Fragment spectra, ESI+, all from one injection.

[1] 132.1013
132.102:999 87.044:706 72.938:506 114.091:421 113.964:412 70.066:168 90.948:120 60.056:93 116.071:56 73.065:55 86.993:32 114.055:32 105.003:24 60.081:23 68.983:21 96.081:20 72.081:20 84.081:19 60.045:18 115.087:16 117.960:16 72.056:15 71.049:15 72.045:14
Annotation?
C6H14NO2+; most likely C6H13NO2 as [M+H]+. No structure assigned. Eluted at 1.3 min.
Peak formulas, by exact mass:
  70.066 C4H8N+ (C2H6O2 lost)
  73.065 C4H9O+ (C2H5NO lost)
  87.044 C4H7O2+ (C2H7N lost)
  114.091 C6H12NO+ (H2O lost)
  116.071 C5H10NO2+ (CH4 lost)
  132.102 C6H14NO2+ precursor
Possible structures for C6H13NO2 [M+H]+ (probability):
  4-(ethylamino)butanoic acid, CCNCCCC(=O)O (0.15)
  4-(dimethylamino)butanoic acid, CN(C)CCCC(=O)O (0.06)
  not listed (0.79)

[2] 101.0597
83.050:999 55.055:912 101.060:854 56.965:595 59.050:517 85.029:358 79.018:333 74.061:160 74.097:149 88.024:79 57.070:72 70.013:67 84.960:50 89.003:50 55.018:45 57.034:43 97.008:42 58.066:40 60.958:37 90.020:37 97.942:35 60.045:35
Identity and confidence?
C5H9O2+; most likely C5H8O2 as [M+H]+. No structure assigned. Eluted at 0.6 min.
Peak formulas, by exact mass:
  55.018 C3H3O+ (C2H6O lost)
  55.055 C4H7+ (CH2O2 lost)
  57.034 C3H5O+ (C2H4O lost)
  57.070 C4H9+ (CO2 lost)
  59.050 C3H7O+ (C2H2O lost)
  83.050 C5H7O+ (H2O lost)
  85.029 C4H5O2+ (CH4 lost)
  101.060 C5H9O2+ precursor
Possible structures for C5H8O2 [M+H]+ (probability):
  Acetylacetone, CC(=O)CC(C)=O (0.35)
  4-Oxopentanal, CC(=O)CCC=O (0.10)
  Glutaraldehyde, O=CCCCC=O (0.09)
  not listed (0.46)

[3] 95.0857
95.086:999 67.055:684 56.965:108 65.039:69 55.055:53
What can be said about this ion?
The ion is C7H11+. Eluted at 0.9 min.
Peak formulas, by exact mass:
  55.055 C4H7+ (C3H4 lost)
  65.039 C5H5+ (C2H6 lost)
  67.055 C5H7+ (C2H4 lost)
  95.086 C7H11+ precursor

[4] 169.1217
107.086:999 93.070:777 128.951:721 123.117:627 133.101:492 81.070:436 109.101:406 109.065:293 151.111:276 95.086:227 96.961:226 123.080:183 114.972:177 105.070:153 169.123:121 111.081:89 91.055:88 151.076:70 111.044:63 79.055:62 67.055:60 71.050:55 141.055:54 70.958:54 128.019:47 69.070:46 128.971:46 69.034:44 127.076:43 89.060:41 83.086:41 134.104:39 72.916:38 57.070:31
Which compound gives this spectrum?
C10H17O2+; most likely C10H16O2 as [M+H]+. No structure assigned. Eluted at 0.7 min.
Peak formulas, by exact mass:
  67.055 C5H7+
  69.034 C4H5O+
  69.070 C5H9+
  71.050 C4H7O+ (C6H10O lost)
  79.055 C6H7+ (C4H10O2 lost)
  81.070 C6H9+ (C4H8O2 lost)
  83.086 C6H11+ (C4H6O2 lost)
  91.055 C7H7+ (C3H10O2 lost)
  93.070 C7H9+ (C3H8O2 lost)
  95.086 C7H11+ (C3H6O2 lost)
  105.070 C8H9+ (C2H8O2 lost)
  107.086 C8H11+ (C2H6O2 lost)
  109.065 C7H9O+ (C3H8O lost)
  109.101 C8H13+ (C2H4O2 lost)
  111.044 C6H7O2+ (C4H10 lost)
  111.081 C7H11O+ (C3H6O lost)
  123.080 C8H11O+ (C2H6O lost)
  123.117 C9H15+ (CH2O2 lost)
  127.076 C7H11O2+ (C3H6 lost)
  133.101 C10H13+ (2 H2O lost)
  151.111 C10H15O+ (H2O lost)
  169.123 C10H17O2+ precursor

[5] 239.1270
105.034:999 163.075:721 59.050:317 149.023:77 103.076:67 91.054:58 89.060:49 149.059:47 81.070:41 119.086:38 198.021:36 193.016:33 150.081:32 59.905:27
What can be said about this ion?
C13H19O4+; most likely C13H18O4 as [M+H]+. No structure assigned. Eluted at 0.9 min.
Peak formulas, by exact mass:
  59.050 C3H7O+
  81.070 C6H9+
  89.060 C4H9O2+
  91.054 C7H7+
  103.076 C5H11O2+
  105.034 C7H5O+
  149.059 C9H9O2+ (C4H10O2 lost)
  163.075 C10H11O2+ (C3H8O2 lost)
Possible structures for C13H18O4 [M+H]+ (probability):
  2-[2-(2-methoxyethoxy)ethoxy]-1-phenylethanone, COCCOCCOCC(=O)c1ccccc1 (0.14)
  1-(2-hydroxypropoxy)propan-2-yl benzoate, CC(O)COCC(C)OC(=O)c1ccccc1 (0.09)
  not listed (0.77)

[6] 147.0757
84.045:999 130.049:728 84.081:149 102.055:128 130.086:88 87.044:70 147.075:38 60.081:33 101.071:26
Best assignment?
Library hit: Glutamine; C5H10N2O3; [M+H]+; N=C(O)CCC(N)C(=O)O. Belongs to Carboxylic acids and derivatives. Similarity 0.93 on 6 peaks. Eluted at 1.4 min.
Peak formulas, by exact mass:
  84.045 C4H6NO+ (CH5NO2 lost)
  101.071 C4H9N2O+ (CH2O2 lost)
  102.055 C4H8NO2+ (CH3NO lost)
  130.049 C5H8NO3+ (NH3 lost)
  147.075 C5H11N2O3+ precursor

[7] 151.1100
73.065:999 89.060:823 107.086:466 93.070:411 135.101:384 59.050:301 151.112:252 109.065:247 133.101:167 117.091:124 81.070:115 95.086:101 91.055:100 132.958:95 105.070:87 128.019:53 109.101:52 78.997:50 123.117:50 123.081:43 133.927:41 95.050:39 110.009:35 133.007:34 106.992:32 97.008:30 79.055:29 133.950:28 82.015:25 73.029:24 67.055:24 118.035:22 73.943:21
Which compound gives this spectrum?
The ion is C10H15O+. Eluted at 0.6 min.
Peak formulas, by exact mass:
  59.050 C3H7O+ (C7H8 lost)
  73.065 C4H9O+ (C6H6 lost)
  81.070 C6H9+ (C4H6O lost)
  91.055 C7H7+ (C3H8O lost)
  93.070 C7H9+ (C3H6O lost)
  95.086 C7H11+ (C3H4O lost)
  105.070 C8H9+ (C2H6O lost)
  107.086 C8H11+ (C2H4O lost)
  109.065 C7H9O+ (C3H6 lost)
  109.101 C8H13+ (C2H2O lost)
  123.081 C8H11O+ (C2H4 lost)
  123.117 C9H15+ (CO lost)
  133.101 C10H13+ (H2O lost)
  151.112 C10H15O+ precursor

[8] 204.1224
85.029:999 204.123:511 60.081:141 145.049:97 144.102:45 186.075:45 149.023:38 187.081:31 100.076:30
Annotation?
Putatively Acetylcarnitine (C9H18NO4, [M]+): CC(=O)OC(CC(=O)O)C[N+](C)(C)C. Compound class: Lipids and lipid-like molecules > Fatty Acyls. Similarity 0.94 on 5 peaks. Eluted at 1.3 min.
Peak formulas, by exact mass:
  60.081 C3H10N+ protonated trimethylamine
  85.029 C4H5O2+ acylcarnitine marker
  144.102 C7H14NO2+ (C2H4O2 lost)
  145.049 C6H9O4+ (piece *CC(CC(=O)O)OC(C)=O)
  204.123 C9H18NO4+ precursor

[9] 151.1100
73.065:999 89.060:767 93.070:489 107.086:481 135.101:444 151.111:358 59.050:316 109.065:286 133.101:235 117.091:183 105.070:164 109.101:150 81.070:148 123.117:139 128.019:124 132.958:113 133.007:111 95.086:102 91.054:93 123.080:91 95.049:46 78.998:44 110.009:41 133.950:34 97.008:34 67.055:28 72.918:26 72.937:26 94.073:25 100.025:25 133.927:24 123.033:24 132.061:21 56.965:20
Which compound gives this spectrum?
The ion is C10H15O+. Eluted at 1.0 min.
Peak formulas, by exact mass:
  59.050 C3H7O+ (C7H8 lost)
  73.065 C4H9O+ (C6H6 lost)
  81.070 C6H9+ (C4H6O lost)
  91.054 C7H7+ (C3H8O lost)
  93.070 C7H9+ (C3H6O lost)
  95.049 C6H7O+ (C4H8 lost)
  95.086 C7H11+ (C3H4O lost)
  105.070 C8H9+ (C2H6O lost)
  107.086 C8H11+ (C2H4O lost)
  109.065 C7H9O+ (C3H6 lost)
  109.101 C8H13+ (C2H2O lost)
  123.080 C8H11O+ (C2H4 lost)
  123.117 C9H15+ (CO lost)
  133.101 C10H13+ (H2O lost)
  151.111 C10H15O+ precursor

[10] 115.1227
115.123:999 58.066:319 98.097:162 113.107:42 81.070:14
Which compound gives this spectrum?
The ion is C6H15N2+. Eluted at 1.2 min.
Peak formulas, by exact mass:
  58.066 C3H8N+ (C3H7N lost)
  98.097 C6H12N+ (NH3 lost)
  115.123 C6H15N2+ precursor

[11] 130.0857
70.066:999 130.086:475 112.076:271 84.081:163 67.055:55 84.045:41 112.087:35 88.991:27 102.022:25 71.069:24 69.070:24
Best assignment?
The ion is C6H12NO2+. Eluted at 1.3 min.
Peak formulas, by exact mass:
  67.055 C5H7+ (CH5NO2 lost)
  70.066 C4H8N+ (C2H4O2 lost)
  84.045 C4H6NO+ (C2H6O lost)
  84.081 C5H10N+ (CH2O2 lost)
  112.076 C6H10NO+ (H2O lost)
  130.086 C6H12NO2+ precursor

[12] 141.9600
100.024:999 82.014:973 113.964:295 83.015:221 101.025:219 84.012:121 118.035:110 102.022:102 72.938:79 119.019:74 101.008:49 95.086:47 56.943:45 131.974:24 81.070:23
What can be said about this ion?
No annotation. Eluted at 1.2 min.

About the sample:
The study covers: Bacteria, Fungi
MS platform: Q Exactive Plus
Study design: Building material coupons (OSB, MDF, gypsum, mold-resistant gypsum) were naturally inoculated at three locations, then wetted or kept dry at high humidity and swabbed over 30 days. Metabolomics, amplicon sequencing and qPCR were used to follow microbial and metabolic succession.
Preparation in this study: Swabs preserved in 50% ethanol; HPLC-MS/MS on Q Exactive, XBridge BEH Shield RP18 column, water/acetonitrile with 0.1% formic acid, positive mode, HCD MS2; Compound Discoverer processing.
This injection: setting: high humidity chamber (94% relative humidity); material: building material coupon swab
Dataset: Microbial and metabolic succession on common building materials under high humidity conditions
Tags: metabolomics, built environment
Accession: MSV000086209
